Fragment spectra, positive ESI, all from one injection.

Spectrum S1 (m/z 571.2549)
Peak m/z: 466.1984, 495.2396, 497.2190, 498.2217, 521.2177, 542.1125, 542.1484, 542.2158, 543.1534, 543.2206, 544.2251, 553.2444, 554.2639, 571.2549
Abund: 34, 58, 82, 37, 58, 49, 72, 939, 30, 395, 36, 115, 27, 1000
assignment: -, -, -, -, C24H26FN10O3+ (CH6O2 lost), -, -, C23H27FN10O5+•, -, -, -, C25H30FN10O4+ (H2O lost), -, C25H32FN10O5+ (precursor)
Assignment: Formula only (level 4): C25H31FN10O5, [M+H]+. RT 1200 s.

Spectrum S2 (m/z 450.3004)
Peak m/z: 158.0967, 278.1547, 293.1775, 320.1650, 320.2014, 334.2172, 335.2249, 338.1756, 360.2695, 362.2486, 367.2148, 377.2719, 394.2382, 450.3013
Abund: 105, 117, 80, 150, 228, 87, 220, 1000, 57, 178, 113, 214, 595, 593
assignment: C11H12N+, C19H20NO+, -, C21H22NO2+, C22H26NO+, C23H28NO+, C23H29NO+•, C21H24NO3+, C26H34N+ (C3H6O3 lost), C25H32NO+ (C4H8O2 lost), C23H29NO3+•, C26H35NO+•, C25H32NO3+ (C4H8 lost), C29H40NO3+ (precursor)
Assignment: C29H40NO3+; most likely C29H39NO3 as [M+H]+. No structure assigned. RT 1205 s.

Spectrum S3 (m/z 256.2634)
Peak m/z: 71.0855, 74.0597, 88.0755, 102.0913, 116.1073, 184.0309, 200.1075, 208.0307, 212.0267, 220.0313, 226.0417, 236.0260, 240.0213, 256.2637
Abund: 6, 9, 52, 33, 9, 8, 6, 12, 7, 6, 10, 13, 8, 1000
assignment: C5H11+, C3H8NO+, C4H10NO+, C5H12NO+, C6H14NO+, -, -, -, -, -, -, -, -, C16H34NO+ (precursor)
Assignment: C16H34NO+; most likely C16H33NO as [M+H]+. No structure assigned. RT 1227 s.
Ranked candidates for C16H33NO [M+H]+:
- Palmitamide, CCCCCCCCCCCCCCCC(N)=O 0.27
- something else 0.73

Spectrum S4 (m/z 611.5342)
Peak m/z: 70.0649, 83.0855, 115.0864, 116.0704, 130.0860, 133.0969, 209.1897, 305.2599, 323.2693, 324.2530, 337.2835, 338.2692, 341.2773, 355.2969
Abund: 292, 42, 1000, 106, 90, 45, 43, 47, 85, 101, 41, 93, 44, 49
assignment: C4H8N+, C6H11+, C5H11N2O+, C5H10NO2+, C6H12NO2+, C5H13N2O2+, C14H25O+, -, C19H35N2O2+, C19H34NO3+, -, C20H36NO3+, -, -
Assignment: C36H71N2O5+; most likely C36H70N2O5 as [M+H]+. No structure assigned. Class: Carboxylic acids and derivatives. RT 1227 s.
Ranked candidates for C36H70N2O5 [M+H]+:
- CCCCCCCCCCCCCCCC(=O)OC(CCCCCCC)CCCCCCC(=O)NC(CCCN)C(=O)O 0.09
- CCCCCCCCCCCCCCCC(=O)OC(CCCCCCCCCCCC)CC(=O)NC(CCCN)C(=O)O (in silico) 0.06
- something else 0.85

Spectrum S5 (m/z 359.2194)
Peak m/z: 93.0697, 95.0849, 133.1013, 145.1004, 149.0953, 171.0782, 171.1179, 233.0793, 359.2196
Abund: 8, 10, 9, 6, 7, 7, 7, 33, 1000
assignment: C7H9+, C7H11+, C10H13+, C11H13+, C10H13O+, C10H12NaO+, -, C11H14NaO4+, C20H32NaO4+ (precursor)
Assignment: C20H32NaO4+; most likely C20H32O4 as [M+Na]+. No structure assigned. RT 1230 s.

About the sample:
Source given for the study: environmental samples
Mass spectrometer: Q Exactive
Preparation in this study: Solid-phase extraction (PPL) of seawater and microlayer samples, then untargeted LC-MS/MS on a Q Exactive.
Extract: solid-phase extraction (PPL)
Setting: seaspray mesocosm
Material: total organic matter
Dataset: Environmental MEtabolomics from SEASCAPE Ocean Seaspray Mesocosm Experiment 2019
